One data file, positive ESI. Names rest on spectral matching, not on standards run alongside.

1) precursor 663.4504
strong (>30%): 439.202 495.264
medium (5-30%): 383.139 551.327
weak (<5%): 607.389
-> Neutral formula C42H63O4P ([M+H]+); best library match Tris(2,4-di-tert-butylphenyl)phosphate, SMILES CC(C)(C)c1ccc(OP(=O)(Oc2ccc(C(C)(C)C)cc2C(C)(C)C)Oc2ccc(C(C)(C)C)cc2C(C)(C)C)c(C(C)(C)C)c1. Belongs to Organic phosphoric acids and derivatives. RT 31.9 min.
Fragment ions: 383.139: C22H24O4P+ | 439.202: C26H32O4P+ | 495.264: C30H40O4P+ loss of C12H24 | 551.327: C34H48O4P+ loss of C8H16 | 607.389: C38H56O4P+ loss of C4H8

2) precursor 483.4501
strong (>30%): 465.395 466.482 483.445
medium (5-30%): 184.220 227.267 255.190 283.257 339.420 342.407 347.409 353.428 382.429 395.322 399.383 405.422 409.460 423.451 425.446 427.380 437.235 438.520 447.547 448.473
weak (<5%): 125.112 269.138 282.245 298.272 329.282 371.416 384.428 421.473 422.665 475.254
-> Unassigned. RT 30.0 min.

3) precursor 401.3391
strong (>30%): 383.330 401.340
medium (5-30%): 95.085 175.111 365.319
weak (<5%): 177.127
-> The ion is C27H45O2+. Likely class: Steroids and steroid derivatives. Confidence 1.00. RT 30.2 min.
Fragment ions: 95.085: C7H11+ | 175.111: C12H15O+ | 177.127: C12H17O+ | 365.319: C27H41+ loss of 2 H2O | 383.330: C27H43O+ loss of H2O | 401.340: C27H45O2+ precursor

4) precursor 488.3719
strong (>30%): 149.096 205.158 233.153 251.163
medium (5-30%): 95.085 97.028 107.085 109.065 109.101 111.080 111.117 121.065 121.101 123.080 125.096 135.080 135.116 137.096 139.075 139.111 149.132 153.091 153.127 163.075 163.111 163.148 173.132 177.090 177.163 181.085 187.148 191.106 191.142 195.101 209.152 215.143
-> The ion is C30H50NO4+. Confidence 0.99. RT 32.0 min.
Fragment ions: 95.085: C7H11+ | 97.028: C5H5O2+ | 107.085: C8H11+ | 109.065: C7H9O+ | 109.101: C8H13+ | 111.080: C7H11O+ | 111.117: C8H15+ | 121.065: C8H9O+ | 121.101: C9H13+ | 123.080: C8H11O+ | 125.096: C8H13O+ | 135.080: C9H11O+ | 135.116: C10H15+ | 137.096: C9H13O+ | 139.075: C8H11O2+ | 139.111: C9H15O+ | 149.096: C10H13O+ | 149.132: C11H17+ | 153.091: C9H13O2+ | 153.127: C10H17O+ | 163.075: C10H11O2+ | 163.111: C11H15O+ | 163.148: C12H19+ | 173.132: C13H17+ | 177.090: C11H13O2+ | 177.163: C13H21+ | 181.085: C10H13O3+ | 187.148: C14H19+ | 191.106: C12H15O2+ | 191.142: C13H19O+ | 195.101: C11H15O3+ | 205.158: C14H21O+ | 209.152: C13H21O2+ | 215.143: C15H19O+ | 233.153: C15H21O2+ | 251.163: C15H23O3+

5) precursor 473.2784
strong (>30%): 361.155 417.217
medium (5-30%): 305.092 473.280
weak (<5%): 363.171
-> C28H42O4P+; most likely C28H41O4P as [M+H]+. No structure assigned. Likely class: Organic phosphoric acids and derivatives. Confidence 0.92. RT 30.4 min.
Fragment ions: 305.092: C16H18O4P+ loss of C12H24 | 361.155: C20H26O4P+ loss of C8H16 | 363.171: C20H28O4P+ loss of C8H14 | 417.217: C24H34O4P+ loss of C4H8 | 473.280: C28H42O4P+ precursor
Chance of each structure for C28H41O4P [M+H]+: 0.49 CC(C)(C)c1cc2c(c(C(C)(C)C)c1)OP(=O)(O)Oc1c-2cc(C(C)(C)C)cc1C(C)(C)C | 0.03 CCCc1cc2c(c(C(C)(C)C)c1)OP(=O)(O)Oc1c(cc(CCC)cc1C(C)(C)C)CC2 | 0.48 not listed

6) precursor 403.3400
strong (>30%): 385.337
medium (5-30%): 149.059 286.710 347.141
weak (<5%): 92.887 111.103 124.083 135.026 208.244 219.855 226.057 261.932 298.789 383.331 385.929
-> No confident match or formula. RT 30.5 min.

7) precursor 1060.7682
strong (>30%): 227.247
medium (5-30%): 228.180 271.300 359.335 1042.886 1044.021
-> No confident match or formula. RT 32.4 min.

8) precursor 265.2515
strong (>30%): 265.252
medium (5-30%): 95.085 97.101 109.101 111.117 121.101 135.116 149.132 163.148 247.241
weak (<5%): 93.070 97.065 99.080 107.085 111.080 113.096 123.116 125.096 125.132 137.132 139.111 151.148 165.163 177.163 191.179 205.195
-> The ion is C18H33O+. Likely class: Fatty Acyls. Confidence 1.00. RT 29.5 min.
Fragment ions: 93.070: C7H9+ loss of C11H24O | 95.085: C7H11+ loss of C11H22O | 97.065: C6H9O+ loss of C12H24 | 97.101: C7H13+ loss of C11H20O | 99.080: C6H11O+ loss of C12H22 | 107.085: C8H11+ loss of C10H22O | 109.101: C8H13+ loss of C10H20O | 111.080: C7H11O+ loss of C11H22 | 111.117: C8H15+ loss of C10H18O | 113.096: C7H13O+ loss of C11H20 | 121.101: C9H13+ loss of C9H20O | 123.116: C9H15+ loss of C9H18O | 125.096: C8H13O+ loss of C10H20 | 125.132: C9H17+ loss of C9H16O | 135.116: C10H15+ loss of C8H18O | 137.132: C10H17+ loss of C8H16O | 139.111: C9H15O+ loss of C9H18 | 149.132: C11H17+ loss of C7H16O | 151.148: C11H19+ loss of C7H14O | 163.148: C12H19+ loss of C6H14O | 165.163: C12H21+ loss of C6H12O | 177.163: C13H21+ loss of C5H12O | 191.179: C14H23+ loss of C4H10O | 205.195: C15H25+ loss of C3H8O | 247.241: C18H31+ loss of H2O | 265.252: C18H33O+ precursor

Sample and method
Organism or sample type: Homo sapiens
Instrument: LTQ Orbitrap Velos
This injection: method: lipidomics LC-MS/MS positive mode, HSS T3 column, LTQ Orbitrap Velos; material: primary human airway epithelial cells; time: 36 h; treatment: icMERS-CoV infection
Data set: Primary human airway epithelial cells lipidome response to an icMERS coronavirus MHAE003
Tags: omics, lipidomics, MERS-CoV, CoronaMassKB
